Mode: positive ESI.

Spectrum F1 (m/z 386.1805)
S [>50%]: 291.1226 [C16H19O5+ loss of C2H9NO3]; 337.1279 [C17H21O7+ loss of CH7NO]; 351.1432 [C18H23O7+ loss of H2O + NH3]; 319.1174 [C17H19O6+ loss of CH9NO2]; 231.1016; 245.1173 [C15H17O3+ loss of C3H11NO5]; 273.1122 [C16H17O4+ loss of C2H11NO4]; 309.1331 [C16H21O6+ loss of C2H7NO2]; 259.0965 [C15H15O4+ loss of C3H13NO4]; 369.1540 [C18H25O8+ loss of NH3] | M [10-50%]: 277.1071 [C15H17O5+ loss of C3H11NO3]; 323.1488 [C17H23O6+ loss of CH5NO2]; 305.1382 [C17H21O5+ loss of CH7NO3]; 263.1279 [C15H19O4+ loss of C3H9NO4]; 203.1068 [C13H15O2+ loss of C5H13NO6]; 213.0912; 351.1806; 249.1120 [C14H17O4+ loss of C4H11NO4]
Result: Ion C18H28NO8+, likely [M+NH4]+ of C18H24O8; structure open. Confidence 0.98. RT 395 s.

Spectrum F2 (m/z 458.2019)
S [>50%]: 363.1439 [C19H23O7+ loss of C2H9NO3]; 391.1383 [C20H23O8+ loss of CH9NO2]; 409.1485 [C20H25O9+ loss of CH7NO]; 331.1176 [C18H19O6+ loss of C3H13NO4]; 423.1613; 303.1230; 345.1331 [C19H21O6+ loss of C2H11NO4]; 285.1122; 271.0969; 349.1280 [C18H21O7+ loss of C3H11NO3]; 317.1385 [C18H21O5+ loss of C3H11NO5]; 243.1018 [C15H15O3+]; 257.1175 | M [10-50%]: 313.1068 [C18H17O5+ loss of C3H15NO5]; 289.1073; 381.1554 [C19H25O8+ loss of C2H7NO2]; 373.1277 [C20H21O7+ loss of CH11NO3]; 275.1282 [C16H19O4+ loss of C5H13NO6]
Result: Ion C21H32NO10+, likely [M+NH4]+ of C21H28O10; structure open. Confidence 0.98. RT 396 s.

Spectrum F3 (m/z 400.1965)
S [>50%]: 365.1599 [C19H25O7+ loss of H2O + NH3]; 333.1337 [C18H21O6+ loss of CH9NO2]; 351.1442 [C18H23O7+ loss of CH7NO]; 305.1386 [C17H21O5+ loss of C2H9NO3]; 287.1282 [C17H19O4+ loss of C2H11NO4]; 273.1126 [C16H17O4+ loss of C3H13NO4]; 259.1334 [C16H19O3+ loss of C3H11NO5]; 245.1177; 383.1706 [C19H27O8+ loss of NH3] | M [10-50%]: 319.1545 [C18H23O5+ loss of CH7NO3]; 291.1231 [C16H19O5+ loss of C3H11NO3]; 323.1497 [C17H23O6+ loss of C2H7NO2]; 337.1649 [C18H25O6+ loss of CH5NO2]; 347.1492 [C19H23O6+ loss of 2 H2O + NH3]; 227.1070; 315.1232 [C18H19O5+ loss of CH11NO3]; 277.1437 [C16H21O4+ loss of C3H9NO4]; 217.1222 [C14H17O2+ loss of C5H13NO6]
Result: Ion C19H30NO8+, likely [M+NH4]+ of C19H26O8; structure open. Confidence 0.98. RT 396 s.

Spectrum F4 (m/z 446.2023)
S [>50%]: 379.1386 [C19H23O8+ loss of CH9NO2]; 351.1442 [C18H23O7+ loss of C2H9NO3]; 319.1180 [C17H19O6+ loss of C3H13NO4]; 397.1505 [C19H25O9+ loss of CH7NO]; 333.1337 [C18H21O6+ loss of C2H11NO4]; 273.1123; 411.1657 [C20H27O9+ loss of H2O + NH3]; 301.1074 [C17H17O5+ loss of C3H15NO5]; 291.1233; 259.0970; 337.1285 [C17H21O7+ loss of C3H11NO3]; 347.1126 [C18H19O7+ loss of C2H13NO3]; 365.1230 [C18H21O8+ loss of C2H11NO2]; 231.1014 [C14H15O3+] | M [10-50%]: 245.1172 [C15H17O3+]; 287.0918; 305.1388 [C17H21O5+ loss of C3H11NO5]; 305.1024
Result: Ion C20H32NO10+, likely [M+NH4]+ of C20H28O10; structure open. Confidence 0.98. RT 396 s.

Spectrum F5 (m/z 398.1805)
S [>50%]: 303.1231 [C17H19O5+ loss of C2H9NO3]; 363.1434 [C19H23O7+ loss of H2O + NH3]; 349.1285 [C18H21O7+ loss of CH7NO]; 381.1544 [C19H25O8+ loss of NH3]; 363.1812; 331.1176 [C18H19O6+ loss of CH9NO2]; 321.1336 [C17H21O6+ loss of C2H7NO2]; 335.1492 [C18H23O6+ loss of CH5NO2]; 345.1703; 275.1281 [C16H19O4+ loss of C3H9NO4]; 257.1176 [C16H17O3+ loss of C3H11NO5]; 317.1385 [C18H21O5+ loss of CH7NO3]; 331.1549 | M [10-50%]: 285.1124 [C17H17O4+ loss of C2H11NO4]; 243.1015; 215.1069 [C14H15O2+ loss of C5H13NO6]; 289.1074 [C16H17O5+ loss of C3H11NO3]; 271.0971 [C16H15O4+ loss of C3H13NO4]
Result: Ion C19H28NO8+, likely [M+NH4]+ of C19H24O8; structure open. Confidence 0.99. RT 396 s.

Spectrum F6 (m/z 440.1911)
S [>50%]: 391.1391 [C20H23O8+ loss of CH7NO]; 408.2122; 345.1339 [C19H21O6+ loss of C2H9NO3]; 405.1538 [C21H25O8+ loss of H2O + NH3]; 405.1925; 373.1284 [C20H21O7+ loss of CH9NO2]; 423.1589; 363.1442 [C19H23O7+ loss of C2H7NO2]; 285.1127; 377.1598 [C20H25O7+ loss of CH5NO2]; 327.1230 [C19H19O5+ loss of C2H11NO4]; 299.1282 [C18H19O4+ loss of C3H11NO5]; 327.1599 [C20H23O4+ loss of CH7NO5]; 313.1074 [C18H17O5+ loss of C3H13NO4] | M [10-50%]: 373.1661; 387.1844; 331.1180 [C18H19O6+ loss of C3H11NO3]; 317.1389 [C18H21O5+ loss of C3H9NO4]
Result: Composition C21H30NO9+; not identified further. Confidence 0.99. RT 397 s.

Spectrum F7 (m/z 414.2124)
S [>50%]: 379.1760 [C20H27O7+ loss of H2O + NH3]; 347.1494 [C19H23O6+ loss of CH9NO2]; 319.1175 [C17H19O6+ loss of C3H13NO2]; 319.1544 [C18H23O5+ loss of C2H9NO3]; 301.1435 [C18H21O4+ loss of C2H11NO4]; 365.1604 [C19H25O7+ loss of CH7NO]; 365.1222; 259.0967; 379.1372; 337.1280 [C17H21O7+ loss of C3H11NO]; 347.1119; 259.1330; 287.1277 [C17H19O4+ loss of C3H13NO4]; 245.1171; 291.1228; 397.1483; 361.1643 [C20H25O6+ loss of 2 H2O + NH3]; 231.1018
Result: Ion C20H32NO8+, likely [M+NH4]+ of C20H28O8; structure open. Confidence 0.99. RT 398 s.

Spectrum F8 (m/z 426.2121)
S [>50%]: 391.1758 [C21H27O7+ loss of H2O + NH3]; 359.1494 [C20H23O6+ loss of CH9NO2]; 377.1605 [C20H25O7+ loss of CH7NO]; 313.1435 [C19H21O4+ loss of C2H11NO4]; 331.1543 [C19H23O5+ loss of C2H9NO3]; 373.1644 [C21H25O6+ loss of 2 H2O + NH3]; 409.1863 [C21H29O8+ loss of NH3]; 285.1486 [C18H21O3+ loss of C3H11NO5]; 331.1172 [C18H19O6+ loss of C3H13NO2]; 271.1330 | M [10-50%]: 345.1701 [C20H25O5+ loss of CH7NO3]; 409.1475; 299.1278 [C18H19O4+ loss of C3H13NO4]; 391.1364; 377.1217; 317.1384 [C18H21O5+ loss of C3H11NO3]; 341.1386 [C20H21O5+ loss of CH11NO3]; 303.1227
Result: Ion C21H32NO8+, likely [M+NH4]+ of C21H28O8; structure open. Confidence 0.96. RT 399 s.

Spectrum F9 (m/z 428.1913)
S [>50%]: 379.1385 [C19H23O8+ loss of CH7NO]; 393.1538 [C20H25O8+ loss of H2O + NH3]; 333.1334 [C18H21O6+ loss of C2H9NO3]; 361.1281 [C19H21O7+ loss of CH9NO2]; 273.1123; 301.1072 [C17H17O5+ loss of C3H13NO4]; 287.1281 [C17H19O4+ loss of C3H11NO5]; 315.1229 [C18H19O5+ loss of C2H11NO4]; 351.1442 [C18H23O7+ loss of C2H7NO2]; 411.1623; 319.1178 [C17H19O6+ loss of C3H11NO3]; 365.1598 [C19H25O7+ loss of CH5NO2]; 361.1656; 393.1925; 255.1019 | M [10-50%]: 305.1385 [C17H21O5+ loss of C3H9NO4]; 245.1170 [C15H17O3+ loss of C5H13NO6]; 227.1071 [C15H15O2+]
Result: Ion C20H30NO9+, likely [M+NH4]+ of C20H26O9; structure open. Confidence 0.94. RT 399 s.

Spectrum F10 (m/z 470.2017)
S [>50%]: 375.1440 [C20H23O7+ loss of C2H9NO3]; 421.1447; 403.1385 [C21H23O8+ loss of CH9NO2]; 438.1602; 315.1231; 435.1564; 343.1179 [C19H19O6+ loss of C3H13NO4]; 357.1334 [C20H21O6+ loss of C2H11NO4]; 329.1389 [C19H21O5+ loss of C3H11NO5]; 361.1285 [C19H21O7+ loss of C3H11NO3]; 297.1127; 269.1177; 357.1710 [C21H25O5+ loss of CH7NO5]; 389.1609 [C21H25O7+ loss of CH7NO3] | M [10-50%]: 343.1549 [C20H23O5+ loss of C2H9NO5]; 453.1723; 283.1331; 311.1281 [C19H19O4+ loss of C3H13NO6]
Result: Composition C22H32NO10+; not identified further. Confidence 0.97. RT 400 s.

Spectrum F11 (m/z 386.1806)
S [>50%]: 337.1286 [C17H21O7+ loss of CH7NO]; 291.1233 [C16H19O5+ loss of C2H9NO3]; 351.1441 [C18H23O7+ loss of H2O + NH3]; 319.1181 [C17H19O6+ loss of CH9NO2]; 231.1017; 259.0972 [C15H15O4+ loss of C3H13NO4]; 277.1076 [C15H17O5+ loss of C3H11NO3]; 369.1548 [C18H25O8+ loss of NH3]; 309.1338 [C16H21O6+ loss of C2H7NO2]; 245.1174 [C15H17O3+ loss of C3H11NO5] | M [10-50%]: 273.1129 [C16H17O4+ loss of C2H11NO4]; 263.1284 [C15H19O4+ loss of C3H9NO4]; 323.1494 [C17H23O6+ loss of CH5NO2]; 305.1390 [C17H21O5+ loss of CH7NO3]; 217.0865; 203.1069 [C13H15O2+ loss of C5H13NO6]; 319.1548; 305.1024 [C16H17O6+ loss of C2H11NO2]
Result: Composition C18H28NO8+; not identified further. Confidence 1.00. RT 402 s.

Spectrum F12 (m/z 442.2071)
S [>50%]: 393.1543 [C20H25O8+ loss of CH7NO]; 375.1438 [C20H23O7+ loss of CH9NO2]; 407.1699 [C21H27O8+ loss of H2O + NH3]; 347.1490 [C19H23O6+ loss of C2H9NO3]; 329.1382 [C19H21O5+ loss of C2H11NO4]; 315.1228 [C18H19O5+ loss of C3H13NO4]; 287.1280; 333.1335 [C18H21O6+ loss of C3H11NO3]; 269.1172; 425.1853; 301.1432 [C18H21O4+ loss of C3H11NO5]; 227.1069 [C15H15O2+] | M [10-50%]: 365.1602 [C19H25O7+ loss of C2H7NO2]; 273.1122; 357.1330 [C20H21O6+ loss of CH11NO3]; 379.1773 [C20H27O7+ loss of CH5NO2]; 389.1566; 297.1122 [C18H17O4+ loss of C3H15NO5]
Result: Ion C21H32NO9+, likely [M+NH4]+ of C21H28O9; structure open. Confidence 0.98. RT 403 s.

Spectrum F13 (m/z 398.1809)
S [>50%]: 349.1286 [C18H21O7+ loss of CH7NO]; 303.1233 [C17H19O5+ loss of C2H9NO3]; 363.1814; 363.1435 [C19H23O7+ loss of H2O + NH3]; 381.1546 [C19H25O8+ loss of NH3]; 345.1704; 331.1180 [C18H19O6+ loss of CH9NO2]; 243.1022; 257.1178 [C16H17O3+ loss of C3H11NO5]; 335.1493 [C18H23O6+ loss of CH5NO2]; 303.1594 [C18H23O4+ loss of CH5NO4]; 321.1337 [C17H21O6+ loss of C2H7NO2]; 275.1284 [C16H19O4+ loss of C3H9NO4]; 289.1076 [C16H17O5+ loss of C3H11NO3]; 331.1550 | M [10-50%]: 229.1224 [C15H17O2+ loss of C4H11NO6]; 285.1492 [C18H21O3+ loss of CH7NO5]; 271.0973 [C16H15O4+ loss of C3H13NO4]
Result: Composition C19H28NO8+; not identified further. Confidence 1.00. RT 403 s.

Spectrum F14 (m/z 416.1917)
S [>50%]: 367.1393 [C18H23O8+ loss of CH7NO]; 321.1339 [C17H21O6+ loss of C2H9NO3]; 349.1284 [C18H21O7+ loss of CH9NO2]; 289.1076 [C16H17O5+ loss of C3H13NO4]; 261.1128; 381.1525; 307.1182 [C16H19O6+ loss of C3H11NO3]; 339.1447 [C17H23O7+ loss of C2H7NO2]; 303.1234 [C17H19O5+ loss of C2H11NO4]; 243.1016; 229.0863 | M [10-50%]: 247.0970; 335.1127 [C17H19O7+ loss of C2H11NO2]; 317.1022 [C17H17O6+ loss of C2H13NO3]; 271.0972 [C16H15O4+ loss of C3H15NO5]; 219.1017 [C13H15O3+ loss of C6H15NO6]; 275.1283 [C16H19O4+ loss of C3H11NO5]; 279.1232 [C15H19O5+ loss of C4H11NO4]
Result: Ion C19H30NO9+, likely [M+NH4]+ of C19H26O9; structure open. Confidence 0.98. RT 404 s.

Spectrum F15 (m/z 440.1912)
S [>50%]: 391.1385 [C20H23O8+ loss of CH7NO]; 345.1333 [C19H21O6+ loss of C2H9NO3]; 405.1536 [C21H25O8+ loss of H2O + NH3]; 423.1577; 405.1927; 373.1278 [C20H21O7+ loss of CH9NO2]; 285.1123; 345.1704 [C20H25O5+ loss of CH5NO4]; 327.1222 [C19H19O5+ loss of C2H11NO4]; 408.2292; 377.1596 [C20H25O7+ loss of CH5NO2]; 299.1284 [C18H19O4+ loss of C3H11NO5]; 363.1438 [C19H23O7+ loss of C2H7NO2]; 257.1174 [C16H17O3+ loss of C5H13NO6]; 327.1596 [C20H23O4+ loss of CH7NO5]; 373.1659; 387.1840; 331.1181 [C18H19O6+ loss of C3H11NO3]
Result: Composition C21H30NO9+; not identified further. Confidence 0.99. RT 405 s.

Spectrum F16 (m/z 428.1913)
S [>50%]: 379.1386 [C19H23O8+ loss of CH7NO]; 333.1337 [C18H21O6+ loss of C2H9NO3]; 393.1541 [C20H25O8+ loss of H2O + NH3]; 361.1282 [C19H21O7+ loss of CH9NO2]; 301.1077 [C17H17O5+ loss of C3H13NO4]; 273.1129; 351.1444 [C18H23O7+ loss of C2H7NO2]; 361.1660; 315.1230 [C18H19O5+ loss of C2H11NO4]; 319.1180 [C17H19O6+ loss of C3H11NO3]; 315.1599 [C19H23O4+ loss of CH7NO5]; 411.1609; 393.1930; 255.1022; 287.1285 [C17H19O4+ loss of C3H11NO5]; 365.1602 [C19H25O7+ loss of CH5NO2]; 305.1388 [C17H21O5+ loss of C3H9NO4]; 259.0973
Result: Ion C20H30NO9+, likely [M+NH4]+ of C20H26O9; structure open. Confidence 0.99. RT 405 s.

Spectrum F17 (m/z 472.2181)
S [>50%]: 405.1552 [C21H25O8+ loss of CH9NO2]; 345.1338 [C19H21O6+ loss of C3H13NO4]; 377.1603 [C20H25O7+ loss of C2H9NO3]; 423.1702; 317.1387; 359.1492 [C20H23O6+ loss of C2H11NO4] | M [10-50%]: 437.1844; 299.1282; 327.1231 [C19H19O5+ loss of C3H15NO5]; 285.1124; 363.1444 [C19H23O7+ loss of C3H11NO3]; 257.1172 [C16H17O3+]; 303.1233; 373.1282 [C20H21O7+ loss of C2H13NO3]; 331.1545 [C19H23O5+ loss of C3H11NO5]; 387.1419; 239.1077 [C16H15O2+]; 331.1176
Result: Ion C22H34NO10+, likely [M+NH4]+ of C22H30O10; structure open. Confidence 0.96. RT 405 s.

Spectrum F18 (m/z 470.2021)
S [>50%]: 403.1385 [C21H23O8+ loss of CH9NO2]; 375.1436 [C20H23O7+ loss of C2H9NO3]; 421.1452; 315.1233; 435.1567; 343.1177 [C19H19O6+ loss of C3H13NO4]; 357.1331 [C20H21O6+ loss of C2H11NO4]; 329.1389 [C19H21O5+ loss of C3H11NO5]; 361.1285 [C19H21O7+ loss of C3H11NO3]; 297.1126 | M [10-50%]: 393.1538 [C20H25O8+ loss of C2H7NO2]; 269.1179; 357.1707 [C21H25O5+ loss of CH7NO5]; 385.1694; 347.1494 [C19H23O6+ loss of C3H9NO4]; 389.1613 [C21H25O7+ loss of CH7NO3]; 343.1550 [C20H23O5+ loss of C2H9NO5]; 255.1017 [C16H15O3+]
Result: Composition C22H32NO10+; not identified further. Confidence 1.00. RT 406 s.

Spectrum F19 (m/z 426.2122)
S [>50%]: 391.1764 [C21H27O7+ loss of H2O + NH3]; 359.1497 [C20H23O6+ loss of CH9NO2]; 331.1545 [C19H23O5+ loss of C2H9NO3]; 313.1437 [C19H21O4+ loss of C2H11NO4]; 377.1609 [C20H25O7+ loss of CH7NO]; 409.1861 [C21H29O8+ loss of NH3]; 377.1222; 345.1703 [C20H25O5+ loss of CH7NO3]; 299.1283 [C18H19O4+ loss of C3H13NO4]; 285.1489 [C18H21O3+ loss of C3H11NO5] | M [10-50%]: 331.1176 [C18H19O6+ loss of C3H13NO2]; 373.1653 [C21H25O6+ loss of 2 H2O + NH3]; 271.1334; 317.1388 [C18H21O5+ loss of C3H11NO3]; 341.1390 [C20H21O5+ loss of CH11NO3]; 349.1284 [C18H21O7+ loss of C3H11NO]; 409.1473; 391.1367
Result: Ion C21H32NO8+, likely [M+NH4]+ of C21H28O8; structure open. Confidence 0.97. RT 406 s.

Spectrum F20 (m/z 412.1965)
S [>50%]: 377.1596 [C20H25O7+ loss of H2O + NH3]; 363.1442 [C19H23O7+ loss of CH7NO]; 317.1387 [C18H21O5+ loss of C2H9NO3]; 395.1702 [C20H27O8+ loss of NH3]; 345.1334 [C19H21O6+ loss of CH9NO2]; 299.1282 [C18H19O4+ loss of C2H11NO4] | M [10-50%]: 257.1176; 331.1541 [C19H23O5+ loss of CH7NO3]; 271.1332 [C17H19O3+ loss of C3H11NO5]; 285.1124 [C17H17O4+ loss of C3H13NO4]; 349.1650 [C19H25O6+ loss of CH5NO2]; 335.1496 [C18H23O6+ loss of C2H7NO2]; 229.1224 [C15H17O2+ loss of C5H13NO6]; 202.1588 [C14H20N+]; 303.1233 [C17H19O5+ loss of C3H11NO3]; 359.1485 [C20H23O6+ loss of 2 H2O + NH3]; 289.1439 [C17H21O4+ loss of C3H9NO4]; 243.1380 [C16H19O2+ loss of C4H11NO6]
Result: Composition C20H30NO8+; not identified further. Confidence 1.00. RT 406 s.

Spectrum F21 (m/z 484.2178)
S [>50%]: 449.1803 [C23H29O9+ loss of H2O + NH3]; 389.1602 [C21H25O7+ loss of C2H9NO3]; 417.1525; 435.1678; 371.1490 [C21H23O6+ loss of C2H11NO4]; 357.1334 [C20H21O6+ loss of C3H13NO4]; 311.1281; 329.1390; 343.1547 [C20H23O5+ loss of C3H11NO5]; 339.1229 [C20H19O5+ loss of C3H15NO5]; 375.1449 [C20H23O7+ loss of C3H11NO3] | M [10-50%]: 297.1129; 283.1332; 399.1377; 269.1180; 431.1619; 325.1441 [C20H21O4+ loss of C3H13NO6]; 227.1069 [C15H15O2+]
Result: Ion C23H34NO10+, likely [M+NH4]+ of C23H30O10; structure open. Confidence 0.97. RT 407 s.

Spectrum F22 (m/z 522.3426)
S [>50%]: 522.3429 [C29H48NO7+ precursor]; 110.0968 [C7H12N+] | M [10-50%]: 434.3265 [C26H44NO4+ loss of C3H4O3]; 504.3321 [C29H46NO6+ loss of H2O]; 416.3158 [C26H42NO3+ loss of C3H6O4] | W [<10%]: 93.0704 [C7H9+]; 486.3217 [C29H44NO5+ loss of 2 H2O]; 81.0705 [C6H9+]; 109.0652; 82.0658; 91.0547; 81.0341; 150.1278; 95.0860; 105.0703; 95.0497; 79.0548
Result: Composition C29H48NO7+; not identified further. Confidence 0.99. RT 407 s.

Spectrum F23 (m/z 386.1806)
S [>50%]: 337.1285 [C17H21O7+ loss of CH7NO]; 291.1233 [C16H19O5+ loss of C2H9NO3]; 319.1180 [C17H19O6+ loss of CH9NO2]; 351.1440 [C18H23O7+ loss of H2O + NH3]; 259.0971 [C15H15O4+ loss of C3H13NO4]; 231.1018; 309.1338 [C16H21O6+ loss of C2H7NO2]; 277.1077 [C15H17O5+ loss of C3H11NO3]; 245.1174 [C15H17O3+ loss of C3H11NO5] | M [10-50%]: 369.1547 [C18H25O8+ loss of NH3]; 263.1285 [C15H19O4+ loss of C3H9NO4]; 203.1066 [C13H15O2+ loss of C5H13NO6]; 273.1128 [C16H17O4+ loss of C2H11NO4]; 323.1496 [C17H23O6+ loss of CH5NO2]; 319.1545; 249.1117 [C14H17O4+ loss of C4H11NO4]; 305.1389 [C17H21O5+ loss of CH7NO3]; 217.0865
Result: Ion C18H28NO8+, likely [M+NH4]+ of C18H24O8; structure open. Confidence 0.98. RT 408 s.

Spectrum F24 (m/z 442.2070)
S [>50%]: 393.1549 [C20H25O8+ loss of CH7NO]; 410.2273; 407.1695 [C21H27O8+ loss of H2O + NH3]; 375.1442 [C20H23O7+ loss of CH9NO2]; 347.1494 [C19H23O6+ loss of C2H9NO3]; 315.1231 [C18H19O5+ loss of C3H13NO4]; 329.1389 [C19H21O5+ loss of C2H11NO4]; 287.1284; 365.1602 [C19H25O7+ loss of C2H7NO2]; 269.1176 | M [10-50%]: 297.1127 [C18H17O4+ loss of C3H15NO5]; 301.1440 [C18H21O4+ loss of C3H11NO5]; 333.1338 [C18H21O6+ loss of C3H11NO3]; 425.1854; 241.1227 [C16H17O2+]; 357.1333 [C20H21O6+ loss of CH11NO3]; 227.1073 [C15H15O2+]; 255.1016
Result: Ion C21H32NO9+, likely [M+NH4]+ of C21H28O9; structure open. Confidence 0.97. RT 409 s.

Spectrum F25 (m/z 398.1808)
S [>50%]: 303.1237 [C17H19O5+ loss of C2H9NO3]; 349.1292 [C18H21O7+ loss of CH7NO]; 381.1552 [C19H25O8+ loss of NH3]; 363.1440 [C19H23O7+ loss of H2O + NH3]; 331.1183 [C18H19O6+ loss of CH9NO2]; 363.1819; 321.1343 [C17H21O6+ loss of C2H7NO2]; 257.1181 [C16H17O3+ loss of C3H11NO5]; 335.1499 [C18H23O6+ loss of CH5NO2]; 243.1020; 331.1554 | M [10-50%]: 271.0975 [C16H15O4+ loss of C3H13NO4]; 303.1600 [C18H23O4+ loss of CH5NO4]; 285.1494 [C18H21O3+ loss of CH7NO5]; 275.1289 [C16H19O4+ loss of C3H9NO4]; 215.1069 [C14H15O2+ loss of C5H13NO6]; 285.1132 [C17H17O4+ loss of C2H11NO4]; 289.1081 [C16H17O5+ loss of C3H11NO3]
Result: Composition C19H28NO8+; not identified further. Confidence 1.00. RT 410 s.

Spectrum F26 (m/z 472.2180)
S [>50%]: 405.1542 [C21H25O8+ loss of CH9NO2]; 423.1693; 345.1338 [C19H21O6+ loss of C3H13NO4]; 377.1605 [C20H25O7+ loss of C2H9NO3]; 437.1833; 359.1494 [C20H23O6+ loss of C2H11NO4]; 299.1284; 317.1387; 327.1233 [C19H19O5+ loss of C3H15NO5]; 285.1126; 257.1176 [C16H17O3+] | M [10-50%]: 373.1287 [C20H21O7+ loss of C2H13NO3]; 387.1416; 331.1544 [C19H23O5+ loss of C3H11NO5]; 303.1233; 419.1678; 363.1442 [C19H23O7+ loss of C3H11NO3]; 271.0972
Result: Ion C22H34NO10+, likely [M+NH4]+ of C22H30O10; structure open. Confidence 0.97. RT 411 s.

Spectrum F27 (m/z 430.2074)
S [>50%]: 363.1438 [C19H23O7+ loss of CH9NO2]; 335.1492 [C18H23O6+ loss of C2H9NO3]; 303.1230 [C17H19O5+ loss of C3H13NO4]; 381.1546 [C19H25O8+ loss of CH7NO]; 317.1386 [C18H21O5+ loss of C2H11NO4]; 395.1704 [C20H27O8+ loss of H2O + NH3]; 321.1336 [C17H21O6+ loss of C3H11NO3]; 275.1279; 257.1174; 285.1122 [C17H17O4+ loss of C3H15NO5]; 261.1124 | M [10-50%]: 243.1017; 331.1176 [C18H19O6+ loss of C2H13NO3]; 349.1283 [C18H21O7+ loss of C2H11NO2]; 345.1333 [C19H21O6+ loss of CH11NO3]; 215.1066 [C14H15O2+]; 275.0917; 353.1602 [C18H25O7+ loss of C2H7NO2]
Result: Ion C20H32NO9+, likely [M+NH4]+ of C20H28O9; structure open. Confidence 0.98. RT 412 s.

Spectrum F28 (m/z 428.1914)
S [>50%]: 379.1385 [C19H23O8+ loss of CH7NO]; 333.1334 [C18H21O6+ loss of C2H9NO3]; 393.1538 [C20H25O8+ loss of H2O + NH3]; 273.1126; 361.1280 [C19H21O7+ loss of CH9NO2]; 301.1073 [C17H17O5+ loss of C3H13NO4]; 315.1228 [C18H19O5+ loss of C2H11NO4]; 351.1439 [C18H23O7+ loss of C2H7NO2]; 287.1280 [C17H19O4+ loss of C3H11NO5]; 361.1654; 319.1178 [C17H19O6+ loss of C3H11NO3]; 315.1593 [C19H23O4+ loss of CH7NO5] | M [10-50%]: 393.1924; 411.1610; 301.1436 [C18H21O4+ loss of C2H9NO5]; 333.1700 [C19H25O5+ loss of CH5NO4]; 255.1020; 365.1598 [C19H25O7+ loss of CH5NO2]
Result: Ion C20H30NO9+, likely [M+NH4]+ of C20H26O9; structure open. Confidence 0.98. RT 412 s.

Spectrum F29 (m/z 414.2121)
S [>50%]: 379.1757 [C20H27O7+ loss of H2O + NH3]; 365.1602 [C19H25O7+ loss of CH7NO]; 347.1494 [C19H23O6+ loss of CH9NO2]; 319.1544 [C18H23O5+ loss of C2H9NO3]; 301.1434 [C18H21O4+ loss of C2H11NO4]; 365.1223; 287.1280 [C17H19O4+ loss of C3H13NO4]; 319.1177 [C17H19O6+ loss of C3H13NO2]; 259.1331; 337.1281 [C17H21O7+ loss of C3H11NO]; 329.1386 [C19H21O5+ loss of CH11NO3]; 305.1383 [C17H21O5+ loss of C3H11NO3]; 333.1701 [C19H25O5+ loss of CH7NO3]; 273.1485 [C17H21O3+ loss of C3H11NO5]; 259.0968; 231.1019; 305.1020 | M [10-50%]: 361.1644 [C20H25O6+ loss of 2 H2O + NH3]
Result: Ion C20H32NO8+, likely [M+NH4]+ of C20H28O8; structure open. Confidence 0.99. RT 413 s.

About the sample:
Source given for the study: environmental samples
Acquired on: Q Exactive
Preparation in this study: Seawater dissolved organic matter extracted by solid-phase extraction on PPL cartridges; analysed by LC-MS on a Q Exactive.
Extract: solid-phase extraction, PPL cartridge
Setting: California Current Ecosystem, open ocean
Material: seawater dissolved organic matter
Data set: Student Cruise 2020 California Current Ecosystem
